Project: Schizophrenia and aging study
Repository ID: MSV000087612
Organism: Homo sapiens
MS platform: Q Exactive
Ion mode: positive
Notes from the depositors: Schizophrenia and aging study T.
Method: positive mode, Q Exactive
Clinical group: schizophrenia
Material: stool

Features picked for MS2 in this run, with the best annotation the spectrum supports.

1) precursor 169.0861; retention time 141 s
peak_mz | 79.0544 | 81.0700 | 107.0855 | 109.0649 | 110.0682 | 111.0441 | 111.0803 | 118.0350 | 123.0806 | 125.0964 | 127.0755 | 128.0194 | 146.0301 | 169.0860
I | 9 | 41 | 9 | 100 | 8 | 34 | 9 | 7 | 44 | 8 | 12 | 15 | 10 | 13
The ion is C9H13O3+. (p = 1.00).
Assigned peaks: 79.0544 C6H7+ (loss of C3H6O3) | 81.0700 C6H9+ (loss of C3H4O3) | 107.0855 C8H11+ (loss of CH2O3) | 109.0649 C7H9O+ (loss of C2H4O2) | 111.0441 C6H7O2+ (loss of C3H6O) | 111.0803 C7H11O+ (loss of C2H2O2) | 123.0806 C8H11O+ (loss of CH2O2) | 125.0964 C8H13O+ (loss of CO2) | 127.0755 C7H11O2+ (loss of C2H2O) | 169.0860 C9H13O3+ precursor

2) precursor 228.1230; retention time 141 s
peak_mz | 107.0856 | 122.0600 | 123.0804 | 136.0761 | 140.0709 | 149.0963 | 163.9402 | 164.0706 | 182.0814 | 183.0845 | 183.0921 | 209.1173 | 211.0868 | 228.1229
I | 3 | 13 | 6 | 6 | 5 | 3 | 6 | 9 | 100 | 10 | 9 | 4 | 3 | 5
The ion is C11H18NO4+. (p = 0.99).
Assigned peaks: 122.0600 C7H8NO+ | 123.0804 C8H11O+ | 136.0761 C8H10NO+ (loss of C3H8O3) | 140.0709 C7H10NO2+ (loss of C4H8O2) | 164.0706 C9H10NO2+ (loss of C2H8O2) | 182.0814 C9H12NO3+ (loss of C2H6O) | 228.1229 C11H18NO4+ precursor

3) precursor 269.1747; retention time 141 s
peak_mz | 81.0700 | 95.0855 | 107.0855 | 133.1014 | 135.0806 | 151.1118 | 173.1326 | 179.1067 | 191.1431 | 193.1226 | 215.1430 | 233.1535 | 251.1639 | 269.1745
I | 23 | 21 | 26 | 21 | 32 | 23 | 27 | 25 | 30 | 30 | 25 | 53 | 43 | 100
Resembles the [M+H-H2O]+ spectrum of Dihydroartemisinin (CC1CCC2C(C)C(O)OC3OC4(C)CCC1C32OO4, m/z 267.1591); the precursor differs by +H2. That gives C15H25O4+. The scaffold is a hypothesis.
Assigned peaks: 81.0700 C6H9+ | 95.0855 C7H11+ | 107.0855 C8H11+ | 133.1014 C10H13+ | 135.0806 C9H11O+ | 151.1118 C10H15O+ | 173.1326 C13H17+ (loss of C2H8O4) | 191.1431 C13H19O+ (loss of C2H6O3) | 193.1226 C12H17O2+ (loss of C3H8O2) | 215.1430 C15H19O+ (loss of 3 H2O) | 233.1535 C15H21O2+ (loss of 2 H2O) | 251.1639 C15H23O3+ (loss of H2O) | 269.1745 C15H25O4+ precursor

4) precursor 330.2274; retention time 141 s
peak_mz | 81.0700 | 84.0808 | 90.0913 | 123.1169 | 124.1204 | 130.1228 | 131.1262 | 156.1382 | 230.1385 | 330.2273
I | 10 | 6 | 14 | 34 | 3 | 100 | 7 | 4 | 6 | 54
C17H32NO5+; most likely C17H31NO5 as [M+H]+. No structure assigned. (p = 0.98).
Assigned peaks: 81.0700 C6H9+ | 84.0808 C5H10N+ | 90.0913 C4H12NO+ | 123.1169 C9H15+ | 130.1228 C7H16NO+ | 230.1385 C11H20NO4+ | 330.2273 C17H32NO5+ precursor

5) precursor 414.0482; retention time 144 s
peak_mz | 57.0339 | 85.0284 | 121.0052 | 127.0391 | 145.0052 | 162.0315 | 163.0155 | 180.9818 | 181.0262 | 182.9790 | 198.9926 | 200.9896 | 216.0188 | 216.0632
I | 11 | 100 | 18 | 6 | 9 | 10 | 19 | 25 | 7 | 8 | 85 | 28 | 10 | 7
C12H19Cl3O8, [M+NH4]+: Sucralose or an isomer (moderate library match). OCC1OC(OC2(CCl)OC(CCl)C(O)C2O)C(O)C(O)C1Cl.
Assigned peaks: 85.0284 C4H5O2+ | 121.0052 C4H6ClO2+ | 127.0391 C6H7O3+ | 145.0052 C6H6ClO2+ | 162.0315 C6H9ClNO2+ | 163.0155 C6H8ClO3+ | 180.9818 C6H7Cl2O2+ | 198.9926 C6H9Cl2O3+

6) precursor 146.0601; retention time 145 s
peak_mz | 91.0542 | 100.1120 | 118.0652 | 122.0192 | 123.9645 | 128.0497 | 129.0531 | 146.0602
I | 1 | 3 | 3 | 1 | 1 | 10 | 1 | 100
The ion is C9H8NO+. (p = 0.99).
Assigned peaks: 91.0542 C7H7+ (loss of C2HNO) | 118.0652 C8H8N+ (loss of CO) | 128.0497 C9H6N+ (loss of H2O) | 146.0602 C9H8NO+ precursor

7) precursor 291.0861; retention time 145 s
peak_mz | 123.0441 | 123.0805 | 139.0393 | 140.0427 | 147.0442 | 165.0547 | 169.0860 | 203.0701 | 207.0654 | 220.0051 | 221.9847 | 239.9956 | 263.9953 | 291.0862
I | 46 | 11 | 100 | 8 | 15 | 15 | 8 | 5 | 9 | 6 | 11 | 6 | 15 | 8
Formula C15H14O6, ion [M+H]+. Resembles epicatechin (Oc1cc(O)c2c(c1)OC(c1ccc(O)c(O)c1)C(O)C2) but not peak for peak; possibly an isomer. Ambiguous: 3`,4,4`,5,7-Pentahydroxyflavan (Oc1cc(O)c2c(c1)OC(c1ccc(O)c(O)c1)CC2O) fits too.
Assigned peaks: 123.0441 C7H7O2+ | 139.0393 C7H7O3+ | 147.0442 C9H7O2+ | 165.0547 C9H9O3+ | 207.0654 C11H11O4+ (loss of C4H4O2) | 291.0862 C15H15O6+ precursor

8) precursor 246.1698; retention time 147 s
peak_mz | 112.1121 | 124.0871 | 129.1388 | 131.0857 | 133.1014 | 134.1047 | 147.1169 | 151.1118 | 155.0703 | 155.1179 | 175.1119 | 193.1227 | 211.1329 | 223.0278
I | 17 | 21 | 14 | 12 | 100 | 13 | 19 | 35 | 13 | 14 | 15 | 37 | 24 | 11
C12H24NO4+; most likely C12H20O4 as [M+NH4]+. No structure assigned. (p = 0.96).
Candidates for C12H20O4 [M+NH4]+, with the chance of each: 11-hydroxy-9,10-dihydrojasmonic acid, CC(O)CCCC1C(=O)CCC1CC(=O)O 0.18 | 12-hydroxy-9,10-dihydrojasmonic acid, O=C(O)CC1CCC(=O)C1CCCCCO 0.03 | other 0.79
Assigned peaks: 131.0857 C10H11+ | 133.1014 C10H13+ | 147.1169 C11H15+ (loss of CH9NO4) | 151.1118 C10H15O+ (loss of C2H9NO3) | 175.1119 C12H15O+ (loss of H9NO3) | 193.1227 C12H17O2+ (loss of 2 H2O + NH3) | 211.1329 C12H19O3+ (loss of H2O + NH3)

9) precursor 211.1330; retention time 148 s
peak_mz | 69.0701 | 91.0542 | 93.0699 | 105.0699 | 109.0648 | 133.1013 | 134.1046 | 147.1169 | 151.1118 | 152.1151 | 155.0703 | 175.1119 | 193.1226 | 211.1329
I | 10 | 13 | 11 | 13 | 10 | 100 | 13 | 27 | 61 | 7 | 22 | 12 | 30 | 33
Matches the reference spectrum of Jasmonic acid. Formula C12H18O3, ion [M+H]+, structure CCC=CCC1C(=O)CCC1CC(=O)O. No standard was run, so an isomer is possible. May be an in-source fragment of 8.
Assigned peaks: 69.0701 C5H9+ (piece *CC=CCC) | 91.0542 C7H7+ | 93.0699 C7H9+ | 105.0699 C8H9+ | 109.0648 C7H9O+ | 133.1013 C10H13+ (loss of C2H6O3) | 147.1169 C11H15+ (loss of CH2O2 + H2O) | 151.1118 C10H15O+ (piece *C1CCC(=O)C1CC=CCC) | 155.0703 C8H11O3+ (piece *CC1C(=O)CCC1CC(=O)O) | 175.1119 C12H15O+ (loss of 2 H2O) | 193.1226 C12H17O2+ (loss of H2O) | 211.1329 C12H19O3+ precursor

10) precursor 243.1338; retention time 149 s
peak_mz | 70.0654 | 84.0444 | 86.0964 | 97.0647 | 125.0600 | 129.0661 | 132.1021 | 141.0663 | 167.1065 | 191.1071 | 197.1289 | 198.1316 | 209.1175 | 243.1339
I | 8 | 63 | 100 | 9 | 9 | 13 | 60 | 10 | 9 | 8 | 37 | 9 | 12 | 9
C11H19N2O4+; most likely C11H18N2O4 as [M+H]+. No structure assigned. (p = 0.88).
Candidates for C11H18N2O4 [M+H]+, with the chance of each: Pyroglutamylleucine, CC(C)CC(NC(=O)C1CCC(=O)N1)C(=O)O 0.13 | CC(C)CC1NC(=O)C(CCC(=O)O)NC1=O 0.03 | other 0.84
Assigned peaks: 70.0654 C4H8N+ | 84.0444 C4H6NO+ | 86.0964 C5H12N+ | 97.0647 C6H9O+ | 125.0600 C7H9O2+ | 129.0661 C5H9N2O2+ | 132.1021 C6H14NO2+ | 141.0663 C6H9N2O2+ | 167.1065 C10H15O2+ (loss of CH4N2O2) | 197.1289 C10H17N2O2+ (loss of CH2O2) | 243.1339 C11H19N2O4+ precursor

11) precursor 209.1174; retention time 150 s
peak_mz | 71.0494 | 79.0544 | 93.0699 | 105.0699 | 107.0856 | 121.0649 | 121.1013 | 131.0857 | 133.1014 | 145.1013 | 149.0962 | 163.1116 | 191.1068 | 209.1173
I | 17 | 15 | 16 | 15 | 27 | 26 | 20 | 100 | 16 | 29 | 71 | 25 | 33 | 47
The ion is C12H17O3+. (p = 1.00).
Assigned peaks: 71.0494 C4H7O+ | 79.0544 C6H7+ | 93.0699 C7H9+ | 105.0699 C8H9+ | 107.0856 C8H11+ | 121.0649 C8H9O+ (loss of C4H8O2) | 121.1013 C9H13+ (loss of C3H4O3) | 131.0857 C10H11+ (loss of C2H6O3) | 133.1014 C10H13+ (loss of C2H4O3) | 145.1013 C11H13+ (loss of CH2O2 + H2O) | 149.0962 C10H13O+ (loss of C2H4O2) | 163.1116 C11H15O+ (loss of CH2O2) | 191.1068 C12H15O2+ (loss of H2O) | 209.1173 C12H17O3+ precursor

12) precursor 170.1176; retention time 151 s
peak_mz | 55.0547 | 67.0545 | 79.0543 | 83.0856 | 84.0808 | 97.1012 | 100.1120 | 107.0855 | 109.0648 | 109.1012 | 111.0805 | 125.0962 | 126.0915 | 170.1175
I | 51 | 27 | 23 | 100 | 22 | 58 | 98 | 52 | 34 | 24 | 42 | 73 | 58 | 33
The ion is C9H16NO2+. (p = 1.00).
Assigned peaks: 55.0547 C4H7+ | 67.0545 C5H7+ | 79.0543 C6H7+ (loss of C3H9NO2) | 83.0856 C6H11+ (loss of C3H5NO2) | 84.0808 C5H10N+ (loss of C4H6O2) | 97.1012 C7H13+ (loss of C2H3NO2) | 100.1120 C6H14N+ (loss of C3H2O2) | 107.0855 C8H11+ (loss of CH5NO2) | 109.0648 C7H9O+ (loss of C2H7NO) | 109.1012 C8H13+ (loss of CH3NO2) | 111.0805 C7H11O+ (loss of C2H5NO) | 125.0962 C8H13O+ (loss of CH3NO) | 126.0915 C7H12NO+ (loss of C2H4O) | 170.1175 C9H16NO2+ precursor

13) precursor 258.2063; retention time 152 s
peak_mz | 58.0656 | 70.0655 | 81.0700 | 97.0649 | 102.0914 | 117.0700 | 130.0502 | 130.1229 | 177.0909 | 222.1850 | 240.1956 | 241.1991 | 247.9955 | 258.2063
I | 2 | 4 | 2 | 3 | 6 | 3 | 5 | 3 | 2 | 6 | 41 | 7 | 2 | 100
C14H28NO3+; most likely C14H27NO3 as [M+H]+. No structure assigned. (p = 0.82).
Candidates for C14H27NO3 [M+H]+, with the chance of each: CC1NC(CCCCCCCC(=O)O)CCC1O 0.15 | other 0.85
Assigned peaks: 58.0656 C3H8N+ | 70.0655 C4H8N+ | 81.0700 C6H9+ | 97.0649 C6H9O+ | 102.0914 C5H12NO+ | 117.0700 C9H9+ | 130.0502 C5H8NO3+ | 130.1229 C7H16NO+ | 222.1850 C14H24NO+ (loss of 2 H2O) | 240.1956 C14H26NO2+ (loss of H2O) | 258.2063 C14H28NO3+ precursor

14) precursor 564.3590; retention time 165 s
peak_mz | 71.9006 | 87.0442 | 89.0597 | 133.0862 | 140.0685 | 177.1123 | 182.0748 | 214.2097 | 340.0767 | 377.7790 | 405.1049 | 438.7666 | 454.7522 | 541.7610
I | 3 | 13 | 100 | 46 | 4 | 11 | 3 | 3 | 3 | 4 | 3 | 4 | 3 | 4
dodecaethylene glycol, OCCOCCOCCOCCOCCOCCOCCOCCOCCOCCOCCOCCO; C24H50O13, [M+NH4]+. No standard was run. Likely class: Organooxygen compounds. (p = 0.94).
Candidates for C24H50O13 [M+NH4]+, with the chance of each: dodecaethylene glycol, OCCOCCOCCOCCOCCOCCOCCOCCOCCOCCOCCOCCO 0.94 | other 0.06
Assigned peaks: 87.0442 C4H7O2+ | 89.0597 C4H9O2+ (piece *CCOCCO) | 133.0862 C6H13O3+ (piece *CCOCCOCCO) | 177.1123 C8H17O4+ (piece *CCOCCOCCOCCO)

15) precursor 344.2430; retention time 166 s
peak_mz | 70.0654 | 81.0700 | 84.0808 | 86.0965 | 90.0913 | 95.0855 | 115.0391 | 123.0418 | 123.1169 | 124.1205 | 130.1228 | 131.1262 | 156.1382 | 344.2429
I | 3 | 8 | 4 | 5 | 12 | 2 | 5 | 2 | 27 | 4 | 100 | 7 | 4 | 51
C18H34NO5+; most likely C18H33NO5 as [M+H]+. No structure assigned. (p = 0.93).
Assigned peaks: 81.0700 C6H9+ | 86.0965 C5H12N+ | 90.0913 C4H12NO+ | 115.0391 C5H7O3+ | 123.1169 C9H15+ | 130.1228 C7H16NO+ | 156.1382 C9H18NO+ | 344.2429 C18H34NO5+ precursor

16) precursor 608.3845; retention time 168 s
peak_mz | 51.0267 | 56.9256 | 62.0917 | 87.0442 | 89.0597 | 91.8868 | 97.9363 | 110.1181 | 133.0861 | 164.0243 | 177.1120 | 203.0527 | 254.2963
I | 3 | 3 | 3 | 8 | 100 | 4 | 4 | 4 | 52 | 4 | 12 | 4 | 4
HO-PEG13-OH, OCCOCCOCCOCCOCCOCCOCCOCCOCCOCCOCCOCCOCCO; C26H54O14, [M+NH4]+. No standard was run. Likely class: Organooxygen compounds. (p = 0.95).
Candidates for C26H54O14 [M+NH4]+, with the chance of each: HO-PEG13-OH, OCCOCCOCCOCCOCCOCCOCCOCCOCCOCCOCCOCCOCCO 0.95 | other 0.05
Assigned peaks: 87.0442 C4H7O2+ | 89.0597 C4H9O2+ (piece *CCOCCO) | 133.0861 C6H13O3+ (piece *CCOCCOCCO) | 177.1120 C8H17O4+ (piece *CCOCCOCCOCCO)

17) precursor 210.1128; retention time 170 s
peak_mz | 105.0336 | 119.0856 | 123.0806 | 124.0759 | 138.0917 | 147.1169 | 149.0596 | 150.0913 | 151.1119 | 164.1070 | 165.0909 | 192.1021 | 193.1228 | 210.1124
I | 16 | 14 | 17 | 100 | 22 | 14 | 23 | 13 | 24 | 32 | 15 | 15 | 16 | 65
The ion is C11H16NO3+. (p = 1.00).
Assigned peaks: 105.0336 C7H5O+ | 119.0856 C9H11+ (loss of C2H5NO3) | 123.0806 C8H11O+ (loss of C3H5NO2) | 124.0759 C7H10NO+ (loss of C4H6O2) | 138.0917 C8H12NO+ (loss of C3H4O2) | 149.0596 C9H9O2+ (loss of C2H7NO) | 150.0913 C9H12NO+ (loss of C2H4O2) | 151.1119 C10H15O+ (loss of CHNO2) | 164.1070 C10H14NO+ (loss of CH2O2) | 165.0909 C10H13O2+ (loss of CH3NO) | 192.1021 C11H14NO2+ (loss of H2O) | 210.1124 C11H16NO3+ precursor

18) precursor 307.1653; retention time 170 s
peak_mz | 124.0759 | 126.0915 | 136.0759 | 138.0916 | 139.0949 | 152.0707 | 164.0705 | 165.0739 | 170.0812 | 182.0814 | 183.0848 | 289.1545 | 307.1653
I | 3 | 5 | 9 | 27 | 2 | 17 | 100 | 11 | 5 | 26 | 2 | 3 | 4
The ion is C16H23N2O4+. (p = 0.99).
Assigned peaks: 126.0915 C7H12NO+ | 136.0759 C8H10NO+ | 138.0916 C8H12NO+ | 152.0707 C8H10NO2+ | 164.0705 C9H10NO2+ | 170.0812 C8H12NO3+ | 182.0814 C9H12NO3+ | 307.1653 C16H23N2O4+ precursor

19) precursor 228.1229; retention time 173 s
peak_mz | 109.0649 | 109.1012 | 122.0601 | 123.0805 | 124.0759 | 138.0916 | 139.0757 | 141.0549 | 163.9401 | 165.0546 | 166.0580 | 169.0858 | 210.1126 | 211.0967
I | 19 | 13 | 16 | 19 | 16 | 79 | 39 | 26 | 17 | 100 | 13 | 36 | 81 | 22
The ion is C11H18NO4+. (p = 0.99).
Assigned peaks: 109.0649 C7H9O+ | 109.1012 C8H13+ | 122.0601 C7H8NO+ | 123.0805 C8H11O+ | 124.0759 C7H10NO+ | 138.0916 C8H12NO+ (loss of C3H6O3) | 139.0757 C8H11O2+ (loss of C3H7NO2) | 141.0549 C7H9O3+ (loss of C4H9NO) | 165.0546 C9H9O3+ (loss of C2H9NO) | 169.0858 C9H13O3+ (loss of C2H5NO) | 210.1126 C11H16NO3+ (loss of H2O) | 211.0967 C11H15O4+ (loss of NH3)

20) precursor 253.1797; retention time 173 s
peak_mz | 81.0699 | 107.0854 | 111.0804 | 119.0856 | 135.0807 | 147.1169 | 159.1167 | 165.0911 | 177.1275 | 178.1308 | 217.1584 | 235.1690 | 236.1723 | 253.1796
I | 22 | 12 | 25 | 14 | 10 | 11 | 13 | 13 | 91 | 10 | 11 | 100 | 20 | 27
C15H25O3+; most likely C15H24O3 as [M+H]+. No structure assigned. (p = 0.97).
Assigned peaks: 81.0699 C6H9+ | 107.0854 C8H11+ | 111.0804 C7H11O+ | 119.0856 C9H11+ | 135.0807 C9H11O+ | 147.1169 C11H15+ | 159.1167 C12H15+ (loss of C3H10O3) | 165.0911 C10H13O2+ (loss of C5H12O) | 177.1275 C12H17O+ (loss of C3H8O2) | 217.1584 C15H21O+ (loss of 2 H2O) | 235.1690 C15H23O2+ (loss of H2O) | 253.1796 C15H25O3+ precursor

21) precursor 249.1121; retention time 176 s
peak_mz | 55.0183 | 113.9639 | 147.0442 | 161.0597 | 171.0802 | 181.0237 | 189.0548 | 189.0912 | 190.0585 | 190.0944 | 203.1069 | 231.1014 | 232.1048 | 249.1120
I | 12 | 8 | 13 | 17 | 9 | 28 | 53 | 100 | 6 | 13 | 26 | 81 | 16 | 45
The ion is C14H17O4+. (p = 1.00).
Assigned peaks: 55.0183 C3H3O+ | 147.0442 C9H7O2+ | 161.0597 C10H9O2+ (loss of C4H8O2) | 171.0802 C12H11O+ (loss of C2H6O3) | 189.0548 C11H9O3+ (loss of C3H8O) | 189.0912 C12H13O2+ (loss of C2H4O2) | 203.1069 C13H15O2+ (loss of CH2O2) | 231.1014 C14H15O3+ (loss of H2O) | 249.1120 C14H17O4+ precursor

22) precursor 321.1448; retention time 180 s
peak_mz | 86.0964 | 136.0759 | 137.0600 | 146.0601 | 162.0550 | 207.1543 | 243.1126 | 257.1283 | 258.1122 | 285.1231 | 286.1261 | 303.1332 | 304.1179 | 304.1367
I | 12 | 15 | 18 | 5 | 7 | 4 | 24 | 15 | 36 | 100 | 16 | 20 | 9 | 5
C16H21N2O5+; most likely C16H20N2O5 as [M+H]+. No structure assigned. (p = 0.86).
Assigned peaks: 86.0964 C5H12N+ | 136.0759 C8H10NO+ | 137.0600 C8H9O2+ | 146.0601 C9H8NO+ | 162.0550 C9H8NO2+ | 243.1126 C14H15N2O2+ (loss of C2H6O3) | 257.1283 C15H17N2O2+ (loss of CH2O2 + H2O) | 258.1122 C15H16NO3+ (loss of CH5NO2) | 285.1231 C16H17N2O3+ (loss of 2 H2O) | 303.1332 C16H19N2O4+ (loss of H2O) | 304.1179 C16H18NO5+ (loss of NH3)

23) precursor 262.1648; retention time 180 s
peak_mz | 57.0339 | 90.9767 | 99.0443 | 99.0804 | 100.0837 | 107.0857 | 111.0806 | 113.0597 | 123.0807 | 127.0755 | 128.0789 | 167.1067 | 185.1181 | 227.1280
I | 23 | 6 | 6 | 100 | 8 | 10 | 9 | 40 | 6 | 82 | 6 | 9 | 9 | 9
C12H24NO5+; most likely C12H20O5 as [M+NH4]+. No structure assigned. (p = 0.94).
Assigned peaks: 57.0339 C3H5O+ | 99.0443 C5H7O2+ | 99.0804 C6H11O+ | 107.0857 C8H11+ | 111.0806 C7H11O+ | 113.0597 C6H9O2+ | 123.0807 C8H11O+ | 127.0755 C7H11O2+ | 167.1067 C10H15O2+ (loss of C2H9NO3) | 185.1181 C10H17O3+ (loss of C2H7NO2) | 227.1280 C12H19O4+ (loss of H2O + NH3)

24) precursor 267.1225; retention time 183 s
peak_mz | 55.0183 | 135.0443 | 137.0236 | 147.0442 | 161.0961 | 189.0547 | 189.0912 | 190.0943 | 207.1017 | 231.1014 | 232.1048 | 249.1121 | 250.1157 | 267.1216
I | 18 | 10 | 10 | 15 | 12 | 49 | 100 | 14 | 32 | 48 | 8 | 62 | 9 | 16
The ion is C14H19O5+. (p = 0.99).
Assigned peaks: 55.0183 C3H3O+ | 135.0443 C8H7O2+ | 137.0236 C7H5O3+ | 147.0442 C9H7O2+ | 161.0961 C11H13O+ | 189.0547 C11H9O3+ (loss of C3H10O2) | 189.0912 C12H13O2+ (loss of C2H6O3) | 207.1017 C12H15O3+ (loss of C2H4O2) | 231.1014 C14H15O3+ (loss of 2 H2O) | 249.1121 C14H17O4+ (loss of H2O) | 267.1216 C14H19O5+ precursor

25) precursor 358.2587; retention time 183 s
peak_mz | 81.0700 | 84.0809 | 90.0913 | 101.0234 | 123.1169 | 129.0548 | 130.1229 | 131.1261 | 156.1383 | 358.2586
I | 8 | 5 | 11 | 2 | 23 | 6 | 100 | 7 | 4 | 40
C19H36NO5+; most likely C19H35NO5 as [M+H]+. No structure assigned. Likely class: Fatty Acyls. (p = 0.83).
Assigned peaks: 81.0700 C6H9+ | 84.0809 C5H10N+ | 90.0913 C4H12NO+ | 123.1169 C9H15+ | 129.0548 C6H9O3+ | 130.1229 C7H16NO+ | 156.1383 C9H18NO+ | 358.2586 C19H36NO5+ precursor

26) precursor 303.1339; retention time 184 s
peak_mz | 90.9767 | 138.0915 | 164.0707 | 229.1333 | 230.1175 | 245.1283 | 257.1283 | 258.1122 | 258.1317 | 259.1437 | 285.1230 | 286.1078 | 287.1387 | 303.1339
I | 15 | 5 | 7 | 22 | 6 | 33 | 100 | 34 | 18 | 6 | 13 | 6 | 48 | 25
The ion is C16H19N2O4+. (p = 0.99).
Assigned peaks: 138.0915 C8H12NO+ | 164.0707 C9H10NO2+ | 229.1333 C14H17N2O+ (loss of C2H2O3) | 230.1175 C14H16NO2+ (loss of C2H3NO2) | 245.1283 C14H17N2O2+ (loss of C2H2O2) | 257.1283 C15H17N2O2+ (loss of CH2O2) | 258.1122 C15H16NO3+ (loss of CH3NO) | 259.1437 C15H19N2O2+ (loss of CO2) | 285.1230 C16H17N2O3+ (loss of H2O) | 286.1078 C16H16NO4+ (loss of NH3) | 303.1339 C16H19N2O4+ precursor

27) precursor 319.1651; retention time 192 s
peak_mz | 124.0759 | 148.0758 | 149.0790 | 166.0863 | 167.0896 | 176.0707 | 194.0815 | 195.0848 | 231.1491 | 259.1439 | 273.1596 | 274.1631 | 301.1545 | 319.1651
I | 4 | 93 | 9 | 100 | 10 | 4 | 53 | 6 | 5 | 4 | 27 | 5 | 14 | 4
The ion is C17H23N2O4+. (p = 1.00).
Assigned peaks: 124.0759 C7H10NO+ | 148.0758 C9H10NO+ | 166.0863 C9H12NO2+ | 194.0815 C10H12NO3+ | 231.1491 C14H19N2O+ (loss of C3H4O3) | 273.1596 C16H21N2O2+ (loss of CH2O2) | 301.1545 C17H21N2O3+ (loss of H2O) | 319.1651 C17H23N2O4+ precursor

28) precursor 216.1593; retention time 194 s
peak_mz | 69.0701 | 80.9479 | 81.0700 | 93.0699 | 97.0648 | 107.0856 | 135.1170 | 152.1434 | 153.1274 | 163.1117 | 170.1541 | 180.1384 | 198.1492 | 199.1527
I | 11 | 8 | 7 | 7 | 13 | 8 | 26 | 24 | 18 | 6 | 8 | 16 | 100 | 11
C11H22NO3+; most likely C11H21NO3 as [M+H]+. No structure assigned. (p = 0.98).
Candidates for C11H21NO3 [M+H]+, with the chance of each: 11-amino-11-oxoundecanoic acid, NC(=O)CCCCCCCCCC(=O)O (in silico) 0.19 | 11-amino-2-oxoundecanoic acid, NCCCCCCCCCC(=O)C(=O)O 0.03 | other 0.78
Assigned peaks: 69.0701 C5H9+ | 81.0700 C6H9+ | 93.0699 C7H9+ | 97.0648 C6H9O+ | 107.0856 C8H11+ | 135.1170 C10H15+ (loss of CH7NO3) | 152.1434 C10H18N+ (loss of CH2O2 + H2O) | 153.1274 C10H17O+ (loss of CH5NO2) | 163.1117 C11H15O+ (loss of 2 H2O + NH3) | 170.1541 C10H20NO+ (loss of CH2O2) | 180.1384 C11H18NO+ (loss of 2 H2O) | 198.1492 C11H20NO2+ (loss of H2O)

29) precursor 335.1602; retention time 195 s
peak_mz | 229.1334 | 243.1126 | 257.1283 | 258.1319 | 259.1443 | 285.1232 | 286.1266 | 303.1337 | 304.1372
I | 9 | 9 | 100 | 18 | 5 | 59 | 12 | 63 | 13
C17H23N2O5+; most likely C17H22N2O5 as [M+H]+. No structure assigned. (p = 0.99).
Assigned peaks: 229.1334 C14H17N2O+ | 243.1126 C14H15N2O2+ (loss of C3H8O3) | 257.1283 C15H17N2O2+ (loss of C2H6O3) | 259.1443 C15H19N2O2+ (loss of C2H4O3) | 285.1232 C16H17N2O3+ (loss of CH6O2) | 303.1337 C16H19N2O4+ (loss of CH4O)

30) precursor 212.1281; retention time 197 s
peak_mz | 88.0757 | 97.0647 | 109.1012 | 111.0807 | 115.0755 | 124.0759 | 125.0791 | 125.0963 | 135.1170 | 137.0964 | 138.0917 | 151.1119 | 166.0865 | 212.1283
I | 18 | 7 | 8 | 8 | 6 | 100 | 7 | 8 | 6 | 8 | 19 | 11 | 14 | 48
The ion is C11H18NO3+. (p = 1.00).
Assigned peaks: 88.0757 C4H10NO+ | 97.0647 C6H9O+ | 109.1012 C8H13+ | 111.0807 C7H11O+ | 115.0755 C6H11O2+ (loss of C5H7NO) | 124.0759 C7H10NO+ (loss of C4H8O2) | 125.0963 C8H13O+ (loss of C3H5NO2) | 135.1170 C10H15+ (loss of CH3NO3) | 137.0964 C9H13O+ (loss of C2H5NO2) | 138.0917 C8H12NO+ (loss of C3H6O2) | 151.1119 C10H15O+ (loss of CH3NO2) | 166.0865 C9H12NO2+ (loss of C2H6O) | 212.1283 C11H18NO3+ precursor
